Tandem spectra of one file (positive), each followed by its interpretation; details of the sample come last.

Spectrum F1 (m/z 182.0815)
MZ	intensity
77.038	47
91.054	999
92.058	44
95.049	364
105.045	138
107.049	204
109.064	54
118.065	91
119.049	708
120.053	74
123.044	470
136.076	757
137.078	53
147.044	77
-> Level 2: Tyrosine | C9H11NO3 | [M+H]+ | C(c1ccc(O)cc1)C(N)C(=O)O. Class: Organic acids and derivatives / Carboxylic acids and derivatives. Eluted at 0.4 min.
Annotated peaks: 77.038 C6H5+ phenyl; 91.054 C7H7+ benzyl/tropylium; 95.049 C6H7O+ loss of C3H5NO2; 107.049 C7H7O+ hydroxybenzyl; 109.064 C7H9O+ loss of C2H3NO2; 118.065 C8H8N+ loss of CH2O2 + H2O; 119.049 C8H7O+ loss of CH5NO2; 123.044 C7H7O2+ loss of C2H5NO; 136.076 C8H10NO+ tyrosine immonium; 147.044 C9H7O2+ loss of H2O + NH3

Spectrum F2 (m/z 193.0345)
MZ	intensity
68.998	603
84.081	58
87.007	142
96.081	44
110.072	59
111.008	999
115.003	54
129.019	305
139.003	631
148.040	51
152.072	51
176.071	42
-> Putatively Citric acid (C6H8O7, [M+H]+): O=C(O)CC(O)(CC(=O)O)C(=O)O. Compound class: Carboxylic acids and derivatives. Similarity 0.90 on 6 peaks. Eluted at 0.4 min.
Annotated peaks: 68.998 C3HO2+; 111.008 C5H3O3+ loss of CH6O4; 115.003 C4H3O4+ loss of C2H6O3; 129.019 C5H5O4+ loss of CH2O2 + H2O

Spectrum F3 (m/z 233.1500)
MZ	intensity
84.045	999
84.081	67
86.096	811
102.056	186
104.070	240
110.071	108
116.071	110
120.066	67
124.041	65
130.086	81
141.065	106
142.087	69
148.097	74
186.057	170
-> The ion is C10H21N2O4+. Class: Carboxylic acids and derivatives. Estimated probability 0.99. Eluted at 0.5 min.
Annotated peaks: 84.045 C4H6NO+; 84.081 C5H10N+; 86.096 C5H12N+; 102.056 C4H8NO2+; 104.070 C4H10NO2+; 116.071 C5H10NO2+; 130.086 C6H12NO2+; 142.087 C7H12NO2+ loss of C3H9NO2; 148.097 C6H14NO3+ loss of C4H7NO

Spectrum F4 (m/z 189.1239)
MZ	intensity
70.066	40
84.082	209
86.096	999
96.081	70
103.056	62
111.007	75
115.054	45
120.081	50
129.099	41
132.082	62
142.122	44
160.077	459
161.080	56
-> Likely formula C8H16N2O3 ([M+H]+, ion C8H17N2O3+). Estimated probability 0.92. Eluted at 0.5 min.
Annotated peaks: 70.066 C4H8N+; 86.096 C5H12N+; 96.081 C6H10N+ loss of C2H7NO3

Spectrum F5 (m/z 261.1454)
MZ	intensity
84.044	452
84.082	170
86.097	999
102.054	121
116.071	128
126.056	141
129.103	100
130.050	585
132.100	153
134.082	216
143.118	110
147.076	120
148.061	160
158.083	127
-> Likely formula C11H20N2O5 ([M+H]+, ion C11H21N2O5+). Class: Carboxylic acids and derivatives. Estimated probability 0.94. Eluted at 0.5 min.
Annotated peaks: 84.044 C4H6NO+; 84.082 C5H10N+; 86.097 C5H12N+; 102.054 C4H8NO2+; 116.071 C5H10NO2+; 126.056 C6H8NO2+; 130.050 C5H8NO3+; 134.082 C5H12NO3+; 143.118 C7H15N2O+; 147.076 C5H11N2O3+; 148.061 C5H10NO4+

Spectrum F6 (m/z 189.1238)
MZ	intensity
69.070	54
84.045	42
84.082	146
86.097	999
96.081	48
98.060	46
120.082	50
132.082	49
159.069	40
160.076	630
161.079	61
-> Likely formula C8H16N2O3 ([M+H]+, ion C8H17N2O3+). Class: Carboxylic acids and derivatives. Estimated probability 0.93. Eluted at 0.5 min.
Annotated peaks: 69.070 C5H9+; 84.045 C4H6NO+; 84.082 C5H10N+; 86.097 C5H12N+; 96.081 C6H10N+ loss of C2H7NO3; 98.060 C5H8NO+ loss of C3H9NO2

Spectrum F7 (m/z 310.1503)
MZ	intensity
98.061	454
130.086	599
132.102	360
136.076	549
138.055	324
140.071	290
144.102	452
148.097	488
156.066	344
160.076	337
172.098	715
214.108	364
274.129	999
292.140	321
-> Likely formula C12H23NO8 ([M+H]+, ion C12H24NO8+). Estimated probability 0.97. Eluted at 0.5 min.
Annotated peaks: 98.061 C5H8NO+; 130.086 C6H12NO2+; 132.102 C6H14NO2+; 136.076 C8H10NO+; 138.055 C7H8NO2+; 140.071 C7H10NO2+; 144.102 C7H14NO2+; 148.097 C6H14NO3+; 156.066 C7H10NO3+; 160.076 C10H10NO+; 172.098 C8H14NO3+; 214.108 C10H16NO4+ loss of C2H8O4; 274.129 C12H20NO6+ loss of 2 H2O; 292.140 C12H22NO7+ loss of H2O

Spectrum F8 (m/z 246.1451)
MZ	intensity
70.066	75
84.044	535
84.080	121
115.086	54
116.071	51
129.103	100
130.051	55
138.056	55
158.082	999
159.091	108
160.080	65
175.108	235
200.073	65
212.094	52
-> Likely formula C10H19N3O4 ([M+H]+, ion C10H20N3O4+). Class: Carboxylic acids and derivatives. Estimated probability 0.92. Eluted at 0.5 min.
Annotated peaks: 84.044 C4H6NO+; 115.086 C5H11N2O+; 116.071 C5H10NO2+; 138.056 C7H8NO2+; 158.082 C7H12NO3+ loss of C3H8N2O; 175.108 C7H15N2O3+ loss of C3H5NO

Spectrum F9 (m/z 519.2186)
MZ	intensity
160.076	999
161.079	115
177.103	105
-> No annotation. Eluted at 0.6 min.

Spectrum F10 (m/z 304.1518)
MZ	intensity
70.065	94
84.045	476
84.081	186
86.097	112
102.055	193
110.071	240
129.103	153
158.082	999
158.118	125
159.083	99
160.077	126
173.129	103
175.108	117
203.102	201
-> Likely formula C12H21N3O6 ([M+H]+, ion C12H22N3O6+). Estimated probability 0.97. Eluted at 0.6 min.
Annotated peaks: 70.065 C4H8N+; 84.045 C4H6NO+; 84.081 C5H10N+; 86.097 C5H12N+; 102.055 C4H8NO2+; 110.071 C5H8N3+; 158.082 C7H12NO3+; 158.118 C8H16NO2+; 173.129 C8H17N2O2+; 175.108 C7H15N2O3+; 203.102 C8H15N2O4+

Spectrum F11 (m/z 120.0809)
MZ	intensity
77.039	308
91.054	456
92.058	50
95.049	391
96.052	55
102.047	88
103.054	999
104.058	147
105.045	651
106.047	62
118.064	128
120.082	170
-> The ion is C8H10N+. Estimated probability 1.00. Eluted at 0.6 min.
Annotated peaks: 77.039 C6H5+ loss of C2H5N; 91.054 C7H7+ loss of CH3N; 103.054 C8H7+ loss of NH3

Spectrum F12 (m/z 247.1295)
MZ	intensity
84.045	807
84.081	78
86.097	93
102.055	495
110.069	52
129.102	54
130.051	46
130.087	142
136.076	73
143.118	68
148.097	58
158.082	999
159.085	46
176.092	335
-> Likely formula C10H18N2O5 ([M+H]+, ion C10H19N2O5+). Class: Carboxylic acids and derivatives. Estimated probability 0.99. Eluted at 0.7 min.
Annotated peaks: 84.045 C4H6NO+; 84.081 C5H10N+; 86.097 C5H12N+; 102.055 C4H8NO2+; 130.087 C6H12NO2+; 136.076 C8H10NO+; 143.118 C7H15N2O+; 148.097 C6H14NO3+ loss of C4H5NO2; 158.082 C7H12NO3+ loss of C3H7NO2; 176.092 C7H14NO4+ loss of C3H5NO
Candidates for C10H18N2O5 [M+H]+, with the chance of each: 28% CCOC(=O)C(CCC(=O)O)NC(=O)C(C)N; 72% not listed

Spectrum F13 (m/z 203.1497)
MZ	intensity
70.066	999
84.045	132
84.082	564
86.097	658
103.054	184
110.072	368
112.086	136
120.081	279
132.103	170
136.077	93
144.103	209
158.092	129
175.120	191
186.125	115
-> Formula only (level 4): ion C8H19N4O2+; adduct uncertain. Eluted at 0.8 min.
Annotated peaks: 70.066 C4H8N+; 84.045 C4H6NO+; 84.082 C5H10N+; 86.097 C5H12N+; 110.072 C5H8N3+ loss of C3H11NO2; 112.086 C5H10N3+ loss of C3H9NO2; 132.103 C6H14NO2+ loss of C2H5N3; 144.103 C7H14NO2+ loss of CH5N3; 158.092 C6H12N3O2+ loss of C2H7N; 175.120 C6H15N4O2+ loss of C2H4; 186.125 C8H16N3O2+ loss of NH3

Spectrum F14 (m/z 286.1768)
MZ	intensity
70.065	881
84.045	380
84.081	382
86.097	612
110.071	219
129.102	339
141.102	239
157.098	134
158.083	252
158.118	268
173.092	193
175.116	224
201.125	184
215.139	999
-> Likely formula C13H23N3O4 ([M+H]+, ion C13H24N3O4+). Estimated probability 0.94. Eluted at 0.8 min.
Annotated peaks: 70.065 C4H8N+; 84.045 C4H6NO+; 84.081 C5H10N+; 86.097 C5H12N+; 110.071 C5H8N3+; 141.102 C7H13N2O+; 157.098 C7H13N2O2+; 158.118 C8H16NO2+; 173.092 C7H13N2O3+; 215.139 C10H19N2O3+ loss of C3H5NO
Candidates for C13H23N3O4 [M+H]+, with the chance of each: 27% Ala-Pro-Val, CC(N)C(=O)N1CCCC1C(=O)NC(C(=O)O)C(C)C; 73% not listed

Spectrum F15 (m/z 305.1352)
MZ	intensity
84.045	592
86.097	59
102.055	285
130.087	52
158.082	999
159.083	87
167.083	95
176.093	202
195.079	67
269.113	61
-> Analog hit: .gamma.-Glutamyl-L-glutamic Acid | NC(CCC(=O)NC(CCC(=O)O)C(=O)O)C(=O)O | [M+H]+ | delta +28.0313 | +C2H4. So [M+H]+ of C12H20N2O7. The scaffold is a hypothesis. Eluted at 0.8 min.
Annotated peaks: 84.045 C4H6NO+; 102.055 C4H8NO2+; 130.087 C6H12NO2+; 158.082 C7H12NO3+; 176.093 C7H14NO4+; 269.113 C12H17N2O5+ loss of 2 H2O

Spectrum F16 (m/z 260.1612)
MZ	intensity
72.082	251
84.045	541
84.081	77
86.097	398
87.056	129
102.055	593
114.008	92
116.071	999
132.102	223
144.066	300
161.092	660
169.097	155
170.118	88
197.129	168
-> Likely formula C11H21N3O4 ([M+H]+, ion C11H22N3O4+). Class: Carboxylic acids and derivatives. Estimated probability 0.92. Eluted at 0.8 min.
Annotated peaks: 72.082 C4H10N+; 84.045 C4H6NO+; 84.081 C5H10N+; 86.097 C5H12N+; 87.056 C3H7N2O+; 102.055 C4H8NO2+; 116.071 C5H10NO2+; 132.102 C6H14NO2+; 144.066 C6H10NO3+; 161.092 C6H13N2O3+ loss of C5H9NO; 169.097 C8H13N2O2+ loss of C3H9NO2; 170.118 C9H16NO2+ loss of C2H6N2O2; 197.129 C10H17N2O2+ loss of CH5NO2

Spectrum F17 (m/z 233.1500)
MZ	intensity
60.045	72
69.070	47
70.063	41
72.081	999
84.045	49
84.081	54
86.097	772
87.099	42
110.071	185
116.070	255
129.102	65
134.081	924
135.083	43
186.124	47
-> The ion is C10H21N2O4+. Class: Carboxylic acids and derivatives. Estimated probability 1.00. Eluted at 0.9 min.
Annotated peaks: 60.045 C2H6NO+; 69.070 C5H9+; 72.081 C4H10N+; 84.045 C4H6NO+; 84.081 C5H10N+; 86.097 C5H12N+; 116.070 C5H10NO2+; 134.081 C5H12NO3+ loss of C5H9NO

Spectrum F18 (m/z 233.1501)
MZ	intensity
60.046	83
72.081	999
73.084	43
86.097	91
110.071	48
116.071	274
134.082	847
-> Likely formula C10H20N2O4 ([M+H]+, ion C10H21N2O4+). Class: Carboxylic acids and derivatives. Estimated probability 0.95. Eluted at 0.9 min.
Annotated peaks: 60.046 C2H6NO+; 72.081 C4H10N+; 86.097 C5H12N+; 116.071 C5H10NO2+; 134.082 C5H12NO3+ loss of C5H9NO
Candidates for C10H20N2O4 [M+H]+, with the chance of each: 20% COC(=O)C(NC(=O)C(N)C(C)C)C(C)O (in silico); 80% not listed

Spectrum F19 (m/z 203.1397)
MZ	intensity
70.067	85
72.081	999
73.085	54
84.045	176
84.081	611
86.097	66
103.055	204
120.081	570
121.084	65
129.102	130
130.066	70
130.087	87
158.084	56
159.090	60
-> Likely formula C9H18N2O3 ([M+H]+, ion C9H19N2O3+). Class: Carboxylic acids and derivatives. Estimated probability 0.91. Eluted at 1.0 min.
Annotated peaks: 72.081 C4H10N+; 84.045 C4H6NO+; 84.081 C5H10N+; 86.097 C5H12N+; 103.055 C8H7+; 130.087 C6H12NO2+ loss of C3H7NO

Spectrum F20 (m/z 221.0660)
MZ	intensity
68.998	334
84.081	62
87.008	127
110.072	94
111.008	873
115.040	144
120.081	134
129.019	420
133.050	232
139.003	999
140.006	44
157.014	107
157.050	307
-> Formula only (level 4): C8H12O7, [M+H]+. Eluted at 1.0 min.
Annotated peaks: 68.998 C3HO2+; 87.008 C3H3O3+; 111.008 C5H3O3+; 115.040 C5H7O3+; 129.019 C5H5O4+ loss of C3H8O3; 133.050 C5H9O4+ loss of C3H4O3; 157.014 C6H5O5+ loss of C2H8O2; 157.050 C7H9O4+ loss of CH2O2 + H2O

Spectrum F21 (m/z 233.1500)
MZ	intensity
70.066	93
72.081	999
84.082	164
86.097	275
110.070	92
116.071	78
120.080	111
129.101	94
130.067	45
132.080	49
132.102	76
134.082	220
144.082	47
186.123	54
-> Likely formula C10H20N2O4 ([M+H]+, ion C10H21N2O4+). Class: Carboxylic acids and derivatives. Estimated probability 0.94. Eluted at 1.0 min.
Annotated peaks: 70.066 C4H8N+; 72.081 C4H10N+; 84.082 C5H10N+; 86.097 C5H12N+; 116.071 C5H10NO2+; 132.080 C9H10N+; 132.102 C6H14NO2+; 134.082 C5H12NO3+ loss of C5H9NO; 144.082 C10H10N+ loss of H11NO4

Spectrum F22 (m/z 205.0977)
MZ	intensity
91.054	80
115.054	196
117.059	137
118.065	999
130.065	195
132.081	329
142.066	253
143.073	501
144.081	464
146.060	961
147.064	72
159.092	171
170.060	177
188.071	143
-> Level 2: Tryptophan | C11H12N2O2 | [M+H]+ | NC(Cc1c[nH]c2ccccc12)C(=O)O. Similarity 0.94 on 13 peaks. Eluted at 1.1 min.
Annotated peaks: 91.054 C7H7+; 115.054 C9H7+ loss of C2H6N2O2; 118.065 C8H8N+ loss of C3H5NO2; 130.065 C9H8N+ indolylmethyl (quinolinium); 132.081 C9H10N+ loss of C2H3NO2; 142.066 C10H8N+ loss of CH5NO2; 143.073 C10H9N+•; 144.081 C10H10N+ loss of CH3NO2; 146.060 C9H8NO+ loss of C2H5NO; 159.092 C10H11N2+ tryptophan immonium; 170.060 C11H8NO+ loss of H2O + NH3; 188.071 C11H10NO2+ loss of NH3

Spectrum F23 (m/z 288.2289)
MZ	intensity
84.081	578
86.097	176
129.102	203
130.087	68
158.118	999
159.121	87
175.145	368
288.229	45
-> Level 3: related to the [M+H]+ ion of isoleucyl-lysine, CCC(C)C(N)C(=O)NC(CCCCN)C(=O)O, with +C2H4 (+28.0313 Da). Ion C14H30N3O3+, neutral C14H29N3O3. The formula is firmer than the structure. Eluted at 1.1 min.
Annotated peaks: 84.081 C5H10N+; 86.097 C5H12N+; 130.087 C6H12NO2+; 158.118 C8H16NO2+; 175.145 C8H19N2O2+; 288.229 C14H30N3O3+ (precursor)

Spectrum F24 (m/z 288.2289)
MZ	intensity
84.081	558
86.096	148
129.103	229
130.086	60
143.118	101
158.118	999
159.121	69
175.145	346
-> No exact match. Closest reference: isoleucyl-lysine, CCC(C)C(N)C(=O)NC(CCCCN)C(=O)O ([M+H]+ 260.1969), shifted by +28.0313 (+C2H4). Likely C14H29N3O3, observed as [M+H]+. The formula is firmer than the structure. Eluted at 1.1 min.
Annotated peaks: 84.081 C5H10N+; 86.096 C5H12N+; 130.086 C6H12NO2+; 143.118 C7H15N2O+; 158.118 C8H16NO2+; 175.145 C8H19N2O2+

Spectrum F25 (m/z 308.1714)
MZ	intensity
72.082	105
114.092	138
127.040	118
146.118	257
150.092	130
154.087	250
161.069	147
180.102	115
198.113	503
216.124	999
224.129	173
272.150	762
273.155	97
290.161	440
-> Likely formula C13H25NO7 ([M+H]+, ion C13H26NO7+). Class: Carboxylic acids and derivatives. Estimated probability 0.97. Eluted at 1.1 min.
Annotated peaks: 72.082 C4H10N+; 114.092 C6H12NO+; 127.040 C6H7O3+; 146.118 C7H16NO2+; 150.092 C9H12NO+; 154.087 C8H12NO2+; 180.102 C10H14NO2+; 198.113 C10H16NO3+; 216.124 C10H18NO4+ loss of C3H8O3; 224.129 C12H18NO3+ loss of CH8O4; 272.150 C13H22NO5+ loss of 2 H2O; 290.161 C13H24NO6+ loss of H2O

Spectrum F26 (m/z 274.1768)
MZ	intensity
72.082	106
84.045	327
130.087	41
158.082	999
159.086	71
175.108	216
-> Likely formula C12H23N3O4 ([M+H]+, ion C12H24N3O4+). Class: Carboxylic acids and derivatives. Estimated probability 0.98. Eluted at 1.2 min.
Annotated peaks: 72.082 C4H10N+; 84.045 C4H6NO+; 130.087 C6H12NO2+; 158.082 C7H12NO3+; 175.108 C7H15N2O3+ loss of C5H9NO
Candidates for C12H23N3O4 [M+H]+, with the chance of each: 10% CCNC(=O)CCC(NC(=O)C(N)C(C)C)C(=O)O; 5% CCOC(=O)C(CCC(N)=O)NC(=O)C(N)C(C)C (in silico); 85% not listed

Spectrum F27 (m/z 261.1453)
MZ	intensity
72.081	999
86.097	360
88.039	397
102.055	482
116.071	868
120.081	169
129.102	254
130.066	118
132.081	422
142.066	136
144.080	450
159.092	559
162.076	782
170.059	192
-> Likely formula C11H20N2O5 ([M+H]+, ion C11H21N2O5+). Class: Carboxylic acids and derivatives. Estimated probability 0.96. Eluted at 1.2 min.
Annotated peaks: 72.081 C4H10N+; 86.097 C5H12N+; 88.039 C3H6NO2+; 102.055 C4H8NO2+; 116.071 C5H10NO2+; 130.066 C9H8N+; 132.081 C9H10N+; 142.066 C10H8N+; 144.080 C10H10N+; 159.092 C10H11N2+; 162.076 C6H12NO4+ loss of C5H9NO

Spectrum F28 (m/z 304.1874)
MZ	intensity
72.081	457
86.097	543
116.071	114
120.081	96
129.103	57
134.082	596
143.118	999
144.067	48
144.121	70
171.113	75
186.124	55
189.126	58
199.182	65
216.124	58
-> Likely formula C13H25N3O5 ([M+H]+, ion C13H26N3O5+). Estimated probability 0.92. Eluted at 1.2 min.
Annotated peaks: 72.081 C4H10N+; 86.097 C5H12N+; 116.071 C5H10NO2+; 134.082 C5H12NO3+; 143.118 C7H15N2O+; 144.067 C6H10NO3+; 171.113 C8H15N2O2+; 186.124 C8H16N3O2+; 199.182 C11H23N2O+; 216.124 C10H18NO4+ loss of C3H8N2O

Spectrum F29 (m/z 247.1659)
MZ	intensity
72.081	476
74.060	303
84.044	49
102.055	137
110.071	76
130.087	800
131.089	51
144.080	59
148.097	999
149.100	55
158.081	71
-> Likely formula C11H22N2O4 ([M+H]+, ion C11H23N2O4+). Class: Carboxylic acids and derivatives. Estimated probability 0.96. Eluted at 1.2 min.
Annotated peaks: 72.081 C4H10N+; 74.060 C3H8NO+; 84.044 C4H6NO+; 102.055 C4H8NO2+; 130.087 C6H12NO2+; 148.097 C6H14NO3+ loss of C5H9NO; 158.081 C7H12NO3+ loss of C4H11NO
Candidates for C11H22N2O4 [M+H]+, with the chance of each: 55% CCOC(=O)C(NC(=O)C(N)C(C)C)C(C)O; 45% not listed

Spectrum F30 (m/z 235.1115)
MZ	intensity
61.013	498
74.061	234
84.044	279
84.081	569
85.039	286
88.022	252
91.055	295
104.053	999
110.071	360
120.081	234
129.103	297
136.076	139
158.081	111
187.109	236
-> Likely formula C9H18N2O3S ([M+H]+, ion C9H19N2O3S+). Class: Carboxylic acids and derivatives. Estimated probability 0.95. Eluted at 1.3 min.
Annotated peaks: 74.061 C3H8NO+; 84.081 C5H10N+; 85.039 C3H5N2O+; 88.022 C3H6NS+; 91.055 C7H7+; 104.053 C4H10NS+; 136.076 C8H10NO+ loss of CH9NO2S; 158.081 C7H12NO3+ loss of C2H7NS; 187.109 C8H15N2O3+ loss of CH4S

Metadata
Source given for the study: food metagenome
Mass spectrometer: maXis
Preparation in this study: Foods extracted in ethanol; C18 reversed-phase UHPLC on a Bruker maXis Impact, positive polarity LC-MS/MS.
Extract: ethanol
Dose: 1x dilution
Material: food
Method: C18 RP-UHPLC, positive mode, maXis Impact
Project: FOOD Project - Plate 1
MassIVE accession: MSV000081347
